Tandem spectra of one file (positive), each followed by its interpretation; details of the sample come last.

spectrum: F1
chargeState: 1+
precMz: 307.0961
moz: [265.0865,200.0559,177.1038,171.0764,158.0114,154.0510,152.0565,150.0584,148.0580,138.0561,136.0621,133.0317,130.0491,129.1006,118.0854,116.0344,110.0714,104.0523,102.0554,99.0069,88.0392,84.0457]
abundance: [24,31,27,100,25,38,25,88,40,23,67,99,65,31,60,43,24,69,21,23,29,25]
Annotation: C11H19N2O6S+; most likely C11H18N2O6S as [M+H]+. No structure assigned. Likely class: Carboxylic acids and derivatives. Confidence 0.97. RT 42 s.
Assigned peaks: m/z 88.0392 C3H6NO2+; m/z 99.0069 C4H3O3+; m/z 102.0554 C4H8NO2+; m/z 104.0523 C4H10NS+; m/z 116.0344 C4H6NO3+; m/z 118.0854 C5H12NO2+; m/z 130.0491 C5H8NO3+; m/z 133.0317 C5H9O2S+; m/z 136.0621 C7H8N2O+•; m/z 150.0584 C5H12NO2S+; m/z 158.0114 C2H8NO5S+; m/z 171.0764 C7H11N2O3+; m/z 200.0559 C8H10NO5+; m/z 265.0865 C9H17N2O5S+ (loss of C2H2O)
Chance of each structure for C11H18N2O6S [M+H]+: CSCCC(NC(=O)C(CC(=O)O)NC(C)=O)C(=O)O: 0.13; CSCCC(NC(=O)CC(NC(C)=O)C(=O)O)C(=O)O (in silico): 0.11; not listed: 0.76

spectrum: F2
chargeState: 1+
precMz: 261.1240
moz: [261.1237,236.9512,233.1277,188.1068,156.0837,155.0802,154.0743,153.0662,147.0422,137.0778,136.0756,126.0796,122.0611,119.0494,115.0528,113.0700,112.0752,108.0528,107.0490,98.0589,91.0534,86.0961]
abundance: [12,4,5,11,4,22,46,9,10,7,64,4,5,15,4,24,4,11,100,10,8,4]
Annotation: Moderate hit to cyclo(tyrosyl-prolyl), O=C1C(Cc2ccc(O)cc2)N=C(O)C2CCCN12; C14H16N2O3 as [M+H]+. The formula is firmer than the structure. Belongs to Organic acids and derivatives / Carboxylic acids and derivatives. RT 84 s.
Assigned peaks: m/z 91.0534 C7H7+; m/z 98.0589 C5H8NO+; m/z 107.0490 C7H7O+; m/z 113.0700 C5H9N2O+; m/z 119.0494 C8H7O+; m/z 136.0756 C8H10NO+; m/z 153.0662 C7H9N2O2+; m/z 154.0743 C7H10N2O2+•; m/z 188.1068 C12H14NO+ (loss of C2H3NO2); m/z 233.1277 C13H17N2O2+ (loss of CO); m/z 261.1237 precursor

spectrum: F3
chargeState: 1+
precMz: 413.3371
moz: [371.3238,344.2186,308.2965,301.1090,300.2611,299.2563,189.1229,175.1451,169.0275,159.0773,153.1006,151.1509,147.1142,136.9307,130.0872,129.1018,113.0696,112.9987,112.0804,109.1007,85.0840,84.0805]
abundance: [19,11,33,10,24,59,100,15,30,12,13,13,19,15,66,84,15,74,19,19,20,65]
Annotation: C23H45N2O4+; most likely C23H44N2O4 as [M+H]+. No structure assigned. Likely class: Carboxylic acids and derivatives. Confidence 0.94. RT 412 s.
Assigned peaks: m/z 84.0805 C5H10N+; m/z 109.1007 C8H13+; m/z 112.9987 C3HN2O3+; m/z 129.1018 C6H13N2O+; m/z 189.1229 C8H17N2O3+; m/z 299.2563 C18H35O3+
Chance of each structure for C23H44N2O4 [M+H]+: CCCCCCCCCCCCCCC(=O)NCCCCC(NC(C)=O)C(=O)O (in silico): 0.13; not listed: 0.87

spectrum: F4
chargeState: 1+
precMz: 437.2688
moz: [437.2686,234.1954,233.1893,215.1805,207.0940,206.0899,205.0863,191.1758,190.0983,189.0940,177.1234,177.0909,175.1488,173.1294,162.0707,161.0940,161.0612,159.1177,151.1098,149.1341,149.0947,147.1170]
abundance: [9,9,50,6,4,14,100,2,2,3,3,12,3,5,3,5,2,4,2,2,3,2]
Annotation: Composition C28H37O4+; not identified further. Confidence 0.91. RT 416 s.
Assigned peaks: m/z 177.0909 C11H13O2+; m/z 205.0863 C12H13O3+; m/z 215.1805 C16H23+; m/z 233.1893 C16H25O+; m/z 437.2686 precursor

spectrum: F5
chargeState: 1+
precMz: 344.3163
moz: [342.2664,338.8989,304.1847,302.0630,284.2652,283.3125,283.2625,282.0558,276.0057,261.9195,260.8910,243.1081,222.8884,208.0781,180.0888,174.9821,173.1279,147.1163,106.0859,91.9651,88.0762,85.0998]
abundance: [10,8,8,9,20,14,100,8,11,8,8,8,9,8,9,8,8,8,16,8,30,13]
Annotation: Composition C20H42NO3+; not identified further. Likely class: Fatty Acyls. Confidence 0.97. RT 403 s.
Assigned peaks: m/z 88.0762 C4H10NO+; m/z 106.0859 C4H12NO2+; m/z 147.1163 C11H15+; m/z 283.2625 C18H35O2+ (loss of C2H7NO)
Chance of each structure for C20H41NO3 [M+H]+: N,N-bis(2-hydroxyethyl)hexadecanamide, CCCCCCCCCCCCCCCC(=O)N(CCO)CCO: 0.38; 2-(2-aminoethoxy)ethyl hexadecanoate, CCCCCCCCCCCCCCCC(=O)OCCOCCN: 0.05; not listed: 0.57

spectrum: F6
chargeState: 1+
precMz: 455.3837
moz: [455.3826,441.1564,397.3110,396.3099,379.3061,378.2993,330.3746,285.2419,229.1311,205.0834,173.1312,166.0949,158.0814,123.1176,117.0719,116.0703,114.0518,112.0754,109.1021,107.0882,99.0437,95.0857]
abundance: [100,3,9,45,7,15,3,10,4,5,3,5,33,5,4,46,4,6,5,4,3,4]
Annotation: Composition C26H51N2O4+; not identified further. Likely class: Carboxylic acids and derivatives. Confidence 1.00. RT 361 s.
Assigned peaks: m/z 95.0857 C7H11+; m/z 99.0437 C5H7O2+; m/z 112.0754 C6H10NO+; m/z 116.0703 C5H10NO2+; m/z 123.1176 C9H15+; m/z 158.0814 C7H12NO3+; m/z 173.1312 C13H17+; m/z 285.2419 C17H33O3+; m/z 378.2993 C23H40NO3+ (loss of C3H11NO); m/z 379.3061 C23H41NO3+•; m/z 396.3099 C23H42NO4+ (loss of C3H9N); m/z 455.3826 precursor

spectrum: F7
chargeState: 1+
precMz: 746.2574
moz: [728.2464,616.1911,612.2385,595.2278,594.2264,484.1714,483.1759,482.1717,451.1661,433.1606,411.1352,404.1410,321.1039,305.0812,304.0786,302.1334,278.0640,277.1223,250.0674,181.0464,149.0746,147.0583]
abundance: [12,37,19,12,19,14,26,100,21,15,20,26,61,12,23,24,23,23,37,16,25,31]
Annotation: C28H49N3O16PS+ fits the precursor and fragments; [M+H]+ of C28H48N3O16PS. Structure not assigned. RT 80 s.
Assigned peaks: m/z 147.0583 C5H11N2OS+; m/z 149.0746 C5H13N2OS+; m/z 181.0464 C4H9N2O6+; m/z 433.1606 C19H30O9P+; m/z 728.2464 C28H47N3O15PS+ (loss of H2O)

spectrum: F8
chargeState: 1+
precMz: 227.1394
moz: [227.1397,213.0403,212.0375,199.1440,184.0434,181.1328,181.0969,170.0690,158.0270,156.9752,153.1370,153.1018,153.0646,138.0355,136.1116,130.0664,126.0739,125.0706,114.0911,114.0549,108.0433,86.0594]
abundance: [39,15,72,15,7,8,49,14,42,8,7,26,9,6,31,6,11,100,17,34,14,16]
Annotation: C11H19N2O3+; most likely C11H18N2O3 as [M+H]+. No structure assigned. Likely class: Carboxylic acids and derivatives. Confidence 0.96. RT 121 s.
Assigned peaks: m/z 86.0594 C4H8NO+; m/z 108.0433 C6H6NO+; m/z 114.0549 C5H8NO2+; m/z 114.0911 C6H12NO+; m/z 125.0706 C6H9N2O+; m/z 136.1116 C9H14N+ (loss of C2H5NO3); m/z 153.1018 C8H13N2O+ (loss of C3H6O2); m/z 170.0690 C7H10N2O3+•; m/z 181.0969 C9H13N2O2+ (loss of C2H6O); m/z 181.1328 C10H17N2O+ (loss of CH2O2); m/z 199.1440 C10H19N2O2+ (loss of CO); m/z 227.1397 precursor

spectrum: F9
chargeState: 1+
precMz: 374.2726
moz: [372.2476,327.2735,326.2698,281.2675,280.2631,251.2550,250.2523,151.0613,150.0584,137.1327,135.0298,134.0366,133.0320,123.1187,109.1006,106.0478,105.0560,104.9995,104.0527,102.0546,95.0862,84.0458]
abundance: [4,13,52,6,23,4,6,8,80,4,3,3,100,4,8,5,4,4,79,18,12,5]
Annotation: C20H40NO3S+; most likely C20H39NO3S as [M+H]+. No structure assigned. Likely class: Carboxylic acids and derivatives. Confidence 0.99. RT 459 s.
Assigned peaks: m/z 95.0862 C7H11+; m/z 102.0546 C4H8NO2+; m/z 104.0527 C4H10NS+; m/z 104.9995 C3H5O2S+; m/z 109.1006 C8H13+; m/z 133.0320 C5H9O2S+; m/z 150.0584 C5H12NO2S+; m/z 250.2523 C17H32N+; m/z 280.2631 C18H34NO+ (loss of C2H6O2S); m/z 326.2698 C19H36NO3+ (loss of CH4S)

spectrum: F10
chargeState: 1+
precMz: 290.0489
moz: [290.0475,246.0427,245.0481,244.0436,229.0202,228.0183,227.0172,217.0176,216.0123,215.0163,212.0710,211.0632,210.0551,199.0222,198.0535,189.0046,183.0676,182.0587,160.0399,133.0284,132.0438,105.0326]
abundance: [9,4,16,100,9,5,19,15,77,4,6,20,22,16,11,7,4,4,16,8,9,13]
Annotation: C14H12NO4S+; most likely C14H11NO4S as [M+H]+. No structure assigned. Likely class: Naphthalenes. Confidence 0.98. RT 275 s.
Assigned peaks: m/z 105.0326 C7H5O+; m/z 132.0438 C8H6NO+; m/z 133.0284 C8H5O2+; m/z 160.0399 C9H6NO2+; m/z 182.0587 C12H8NO+; m/z 198.0535 C12H8NO2+ (loss of C2H4O2S); m/z 210.0551 C13H8NO2+ (loss of CH4O2S); m/z 211.0632 C13H9NO2+•; m/z 212.0710 C13H10NO2+ (loss of CH2O2S); m/z 215.0163 C12H7O2S+ (loss of C2H5NO2); m/z 216.0123 C11H6NO2S+ (loss of C3H6O2); m/z 227.0172 C13H7O2S+ (loss of CH5NO2); m/z 244.0436 C13H10NO2S+ (loss of CH2O2); m/z 290.0475 precursor
Chance of each structure for C14H11NO4S [M+H]+: O=C1C2=C(SCCC(C(=O)O)N2)C(=O)c2ccccc21 (in silico): 0.20; not listed: 0.80

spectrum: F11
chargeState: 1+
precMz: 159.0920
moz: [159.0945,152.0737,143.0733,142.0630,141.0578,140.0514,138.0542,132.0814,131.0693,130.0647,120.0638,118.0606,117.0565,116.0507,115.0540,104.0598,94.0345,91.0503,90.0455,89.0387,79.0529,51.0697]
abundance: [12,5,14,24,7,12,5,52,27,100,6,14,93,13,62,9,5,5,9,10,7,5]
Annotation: C10H11N2+; most likely C10H10N2 as [M+H]+. No structure assigned. Likely class: Indoles and derivatives. Confidence 0.92. RT 55 s.
Assigned peaks: m/z 89.0387 C7H5+ (loss of C3H6N2); m/z 115.0540 C9H7+ (loss of CH4N2); m/z 117.0565 C8H7N+•; m/z 130.0647 C9H8N+ (loss of CH3N); m/z 132.0814 C9H10N+ (loss of HCN); m/z 143.0733 C10H9N+•
Chance of each structure for C10H10N2 [M+H]+: 1,2,3,4-tetrahydropyrrolo[2,3-b]indole, c1ccc2c3c([nH]c2c1)NCC3: 0.39; 3-(aziridin-2-yl)-1H-indole, c1ccc2c(C3CN3)c[nH]c2c1: 0.10; 2-(1H-indol-3-yl)ethanimine, N=CCc1c[nH]c2ccccc12: 0.06; not listed: 0.45

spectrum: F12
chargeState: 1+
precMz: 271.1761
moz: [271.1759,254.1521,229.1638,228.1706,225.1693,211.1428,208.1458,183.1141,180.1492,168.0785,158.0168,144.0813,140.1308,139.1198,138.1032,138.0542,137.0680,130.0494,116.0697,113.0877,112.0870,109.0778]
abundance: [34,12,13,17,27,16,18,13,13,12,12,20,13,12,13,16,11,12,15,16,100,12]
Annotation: Formula only (level 4): C12H22N4O3, [M+H]+. RT 81 s.
Assigned peaks: m/z 112.0870 C5H10N3+; m/z 116.0697 C5H10NO2+; m/z 130.0494 C5H8NO3+; m/z 138.0542 C7H8NO2+; m/z 138.1032 C7H12N3+; m/z 144.0813 C10H10N+; m/z 168.0785 C9H12O3+•; m/z 180.1492 C10H18N3+ (loss of C2H5NO3); m/z 211.1428 C11H19N2O2+ (loss of CH4N2O); m/z 225.1693 C11H21N4O+ (loss of CH2O2); m/z 228.1706 C11H22N3O2+ (loss of HNCO); m/z 271.1759 precursor

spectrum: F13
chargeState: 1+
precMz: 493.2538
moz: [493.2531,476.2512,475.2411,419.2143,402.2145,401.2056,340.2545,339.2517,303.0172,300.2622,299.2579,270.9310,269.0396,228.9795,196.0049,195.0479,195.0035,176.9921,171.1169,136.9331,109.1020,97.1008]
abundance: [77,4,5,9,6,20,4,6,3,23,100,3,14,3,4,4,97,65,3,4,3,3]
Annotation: [M+Na]+ of LPG 15:0, C21H43O9P. Confidence 0.91. RT 376 s.
Assigned peaks: m/z 176.9921 C3H7NaO5P+; m/z 195.0035 C3H9NaO6P+; m/z 269.0396 C6H15NaO8P+; m/z 299.2579 C18H35O3+; m/z 401.2056 C18H35NaO6P+ (loss of C3H8O3); m/z 419.2143 C18H37NaO7P+ (loss of C3H6O2); m/z 475.2411 C21H41NaO8P+ (loss of H2O); m/z 493.2531 precursor

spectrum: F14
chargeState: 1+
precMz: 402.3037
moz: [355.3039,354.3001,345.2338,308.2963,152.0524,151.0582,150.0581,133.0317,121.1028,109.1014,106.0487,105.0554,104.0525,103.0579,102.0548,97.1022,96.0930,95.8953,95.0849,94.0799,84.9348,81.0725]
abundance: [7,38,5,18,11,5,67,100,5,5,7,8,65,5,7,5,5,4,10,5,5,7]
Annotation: C22H44NO3S+; most likely C22H43NO3S as [M+H]+. No structure assigned. Likely class: Carboxylic acids and derivatives. Confidence 0.96. RT 495 s.
Assigned peaks: m/z 95.0849 C7H11+; m/z 102.0548 C4H8NO2+; m/z 103.0579 C5H11S+; m/z 104.0525 C4H10NS+; m/z 109.1014 C8H13+; m/z 133.0317 C5H9O2S+; m/z 150.0581 C5H12NO2S+; m/z 151.0582 C9H11S+; m/z 152.0524 C8H10NS+; m/z 308.2963 C20H38NO+ (loss of C2H6O2S); m/z 354.3001 C21H40NO3+ (loss of CH4S)

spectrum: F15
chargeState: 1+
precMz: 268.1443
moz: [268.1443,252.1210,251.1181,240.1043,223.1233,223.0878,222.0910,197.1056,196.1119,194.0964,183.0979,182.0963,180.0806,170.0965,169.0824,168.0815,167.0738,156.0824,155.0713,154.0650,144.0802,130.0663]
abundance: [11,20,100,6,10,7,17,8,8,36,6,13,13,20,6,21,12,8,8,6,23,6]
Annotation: C16H18N3O+; most likely C16H17N3O as [M+H]+. No structure assigned. Confidence 0.97. RT 263 s.
Assigned peaks: m/z 144.0802 C10H10N+; m/z 154.0650 C11H8N+; m/z 167.0738 C12H9N+•; m/z 168.0815 C12H10N+; m/z 170.0965 C12H12N+ (loss of C4H6N2O); m/z 180.0806 C13H10N+ (loss of C3H8N2O); m/z 182.0963 C13H12N+ (loss of C3H6N2O); m/z 194.0964 C14H12N+ (loss of C2H6N2O); m/z 196.1119 C14H14N+ (loss of C2H4N2O); m/z 222.0910 C15H12NO+ (loss of CH6N2); m/z 223.1233 C15H15N2+ (loss of CH3NO); m/z 251.1181 C16H15N2O+ (loss of NH3); m/z 268.1443 precursor
Chance of each structure for C16H17N3O [M+H]+: NC(=O)C1=CN2CCc3c([nH]c4ccccc34)C2CC1 (in silico): 0.15; not listed: 0.85

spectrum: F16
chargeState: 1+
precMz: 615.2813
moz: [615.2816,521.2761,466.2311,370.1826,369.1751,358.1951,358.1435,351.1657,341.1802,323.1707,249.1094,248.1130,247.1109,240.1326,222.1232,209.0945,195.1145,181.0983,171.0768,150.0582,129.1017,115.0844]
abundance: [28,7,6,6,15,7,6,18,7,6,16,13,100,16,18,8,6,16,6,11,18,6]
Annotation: C26H43N6O9S+; most likely C26H42N6O9S as [M+H]+. No structure assigned. Likely class: Polypeptides. Confidence 0.91. RT 88 s.
Assigned peaks: m/z 129.1017 C6H13N2O+; m/z 150.0582 C5H12NO2S+; m/z 171.0768 C7H11N2O3+; m/z 222.1232 C11H16N3O2+; m/z 369.1751 C16H25N4O6+; m/z 615.2816 precursor
Chance of each structure for C26H42N6O9S [M+H]+: CSCCC(NC(=O)C1CCCN1C(=O)C(CCC(=O)O)NC(=O)C(CCCCN)NC(=O)C1CCC(=O)N1)C(=O)O (in silico): 0.21; not listed: 0.79

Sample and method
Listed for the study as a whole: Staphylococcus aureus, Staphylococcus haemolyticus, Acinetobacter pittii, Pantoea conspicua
MS platform: maXis
Preparation in this study: 50% MeOH extraction of bacterial isolates; C18 reversed-phase UHPLC, Bruker maXis Impact QTOF, positive mode LC-MS/MS, 5 uL injection.
Method: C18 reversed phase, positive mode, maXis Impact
Extract: 50% methanol
Material: bacterial isolate extract
Data set: Metabolome vs Metagenome Project
Tags: Bacteria, ISS
